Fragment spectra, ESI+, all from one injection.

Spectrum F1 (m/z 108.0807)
108.081:100[precursor] 93.055:3 93.044:3 92.050:14[C6H6N+ (CH4 lost)] 81.056:7 79.054:5[C6H7+ (CH3N lost)] 67.054:18[C5H7+ (C2H3N lost)] 66.047:2 65.038:12[C5H5+ (C2H5N lost)] 42.035:1 41.039:17[C3H5+ (C4H5N lost)]
Assignment: Neutral formula C7H9N ([M+H]+); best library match 2,6-Dimethylpyridine, SMILES Cc1cccc(C)n1. Isomers are not excluded.

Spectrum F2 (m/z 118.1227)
118.123:23[precursor] 100.112:37[C6H14N+ (H2O lost)] 98.094:3 90.091:2 74.097:25[C4H12N+ (C2H4O lost)] 72.937:4 72.081:57[C4H10N+ (C2H6O lost)] 70.064:3 67.935:4 59.073:11 58.066:26[C3H8N+ (C3H8O lost)] 46.065:6[C2H8N+ (C4H8O lost)] 45.034:33[C2H5O+ (C4H11N lost)] 44.050:100[C2H6N+ (C4H10O lost)]
Assignment: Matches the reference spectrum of N,N-Diethylethanolamine. Formula C6H15NO, ion [M+H]+, structure CCN(CC)CCO.

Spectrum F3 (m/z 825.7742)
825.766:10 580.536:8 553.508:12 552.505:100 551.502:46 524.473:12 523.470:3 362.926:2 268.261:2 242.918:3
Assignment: No confident match or formula.

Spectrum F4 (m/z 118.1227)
118.123:38[precursor] 116.104:2 100.112:55[C6H14N+ (H2O lost)] 91.055:2 90.092:4 88.075:3 74.097:26[C4H12N+ (C2H4O lost)] 72.935:5 72.081:68[C4H10N+ (C2H6O lost)] 71.928:2 68.934:3 59.073:20 58.065:21[C3H8N+ (C3H8O lost)] 56.050:3[C3H6N+ (C3H10O lost)] 46.065:7[C2H8N+ (C4H8O lost)] 45.034:45[C2H5O+ (C4H11N lost)] 44.050:100[C2H6N+ (C4H10O lost)] 43.019:3
Assignment: N,N-Diethylethanolamine, C6H15NO, [M+H]+, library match (level 2). SMILES C(O)CN(CC)CC.

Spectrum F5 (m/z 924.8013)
924.792:100[precursor] 908.762:5 907.773:36[C59H103O6+ (NH3 lost)] 856.530:5 789.142:5 788.699:9[C54H92O3+•] 670.769:6 651.528:15 627.531:35[C41H71O4+] 625.517:8[C41H69O4+] 624.499:7[C40H66NO4+] 623.508:22[C37H69NO6+•] 604.511:7 603.530:60 584.840:5 577.512:18 337.272:14[C21H37O3+] 305.898:5 287.232:17 270.170:5[C14H24NO4+] 269.222:19 267.210:7[C20H27+] 263.229:5 259.235:7 226.944:5 221.153:10[C14H21O2+] 203.176:21 201.163:5[C15H21+] 163.147:13 145.102:5 117.073:12 109.099:5 97.103:7 95.086:9[C7H11+] 81.070:13[C6H9+] 40.962:10
Assignment: Precursor ion composition C59H106NO6+; no structure assigned.

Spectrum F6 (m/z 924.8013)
908.782:18[C59H104O6+•] 907.781:27 907.715:9 900.970:8 739.580:6 651.520:6 628.538:6 627.531:52[C41H71O4+] 625.525:10 623.499:12 606.540:14 604.574:6 604.528:13[C38H70NO4+] 603.531:100 599.486:8 584.887:7 578.514:6 577.509:25 520.440:9 361.235:11 304.255:11 288.234:17 287.234:42 269.228:22 263.234:9 259.241:9[C19H31+] 259.209:8 205.156:5 203.180:16 189.163:5[C14H21+] 187.145:7 163.145:16 145.100:11 141.125:10 109.103:9 85.102:8
Assignment: Level 3: TG 56:6 | C59H102O6 | [M+NH4]+.

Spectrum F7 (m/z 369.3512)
369.351:100[precursor] 287.275:13 260.248:13[C19H32+•] 259.239:29 245.226:15[C18H29+ (C9H16 lost)] 233.223:19 229.192:14 219.210:42[C16H27+ (C11H18 lost)] 217.192:25 215.179:36[C16H23+ (C11H22 lost)] 203.184:17 201.165:32 189.161:34 187.148:29[C14H19+ (C13H26 lost)] 175.146:22 162.133:17 161.997:14 161.132:44[C12H17+] 149.134:34 147.116:42[C11H15+] 135.115:59 133.100:39 125.132:18[C9H17+] 123.115:16 111.117:22[C8H15+] 111.079:14 105.069:17[C8H9+] 96.088:14 95.086:86[C7H11+] 93.069:15 85.101:16[C6H13+] 83.086:15[C6H11+] 81.069:33[C6H9+] 69.068:13 57.070:75[C4H9+] 55.054:26[C4H7+]
Assignment: Ion formula C27H45+; adduct and structure open. Confidence 1.00.

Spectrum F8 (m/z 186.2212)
186.220:100[precursor] 130.159:89[C8H20N+ (C4H8 lost)] 128.142:4[C8H18N+ (C4H10 lost)] 74.097:25[C4H12N+ (C8H16 lost)] 71.086:3 57.070:44[C4H9+ (C8H19N lost)] 44.050:4[C2H6N+ (C10H22 lost)] 41.039:23[C3H5+ (C9H23N lost)]
Assignment: Ion formula C12H28N+; adduct and structure open. Confidence 1.00.

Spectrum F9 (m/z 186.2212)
186.221:100[precursor] 130.158:62[C8H20N+ (C4H8 lost)] 128.143:5[C8H18N+ (C4H10 lost)] 86.095:5[C5H12N+ (C7H16 lost)] 74.097:18[C4H12N+ (C8H16 lost)] 57.070:55[C4H9+ (C8H19N lost)] 43.019:4 41.039:24[C3H5+ (C9H23N lost)]
Assignment: Ion formula C12H28N+; adduct and structure open. Confidence 1.00.

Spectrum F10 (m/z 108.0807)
108.080:100[precursor] 93.055:2 92.049:12[C6H6N+ (CH4 lost)] 81.057:2 80.073:1 80.050:3[C5H6N+ (C2H4 lost)] 72.079:2 68.049:1[C4H6N+ (C3H4 lost)] 67.053:16[C5H7+ (C2H3N lost)] 66.033:2[C4H4N+ (C3H6 lost)] 65.037:7[C5H5+ (C2H5N lost)] 45.034:2 42.033:1 41.039:9[C3H5+ (C4H5N lost)]
Assignment: Ion formula C7H10N+; adduct and structure open. Confidence 1.00.

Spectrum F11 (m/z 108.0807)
108.080:100[precursor] 106.066:1 93.058:10[C6H7N+•] 92.048:7 80.049:7[C5H6N+ (C2H4 lost)] 67.054:18[C5H7+ (C2H3N lost)] 65.039:2[C5H5+ (C2H5N lost)] 42.034:6[C2H4N+ (C5H6 lost)] 41.039:5[C3H5+ (C4H5N lost)]
Assignment: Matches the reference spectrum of 2,6-Dimethylpyridine. Formula C7H9N, ion [M+H]+, structure Cc1cccc(C)n1.

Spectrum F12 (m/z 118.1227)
118.122:31[precursor] 100.112:42[C6H14N+ (H2O lost)] 90.091:4 76.933:2 74.096:19[C4H12N+ (C2H4O lost)] 72.081:56[C4H10N+ (C2H6O lost)] 67.934:4 59.073:11 58.066:31[C3H8N+ (C3H8O lost)] 57.056:3 55.934:2 46.065:7[C2H8N+ (C4H8O lost)] 45.034:24[C2H5O+ (C4H11N lost)] 44.050:100[C2H6N+ (C4H10O lost)] 43.018:2
Assignment: Level 2: N,N-Diethylethanolamine | C6H15NO | [M+H]+ | CCN(CC)CCO Regioisomers cannot be ruled out by MS2.

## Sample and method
Species: Homo sapiens
Mass spectrometer: 6545 Q-TOF LC/MS
Dataset: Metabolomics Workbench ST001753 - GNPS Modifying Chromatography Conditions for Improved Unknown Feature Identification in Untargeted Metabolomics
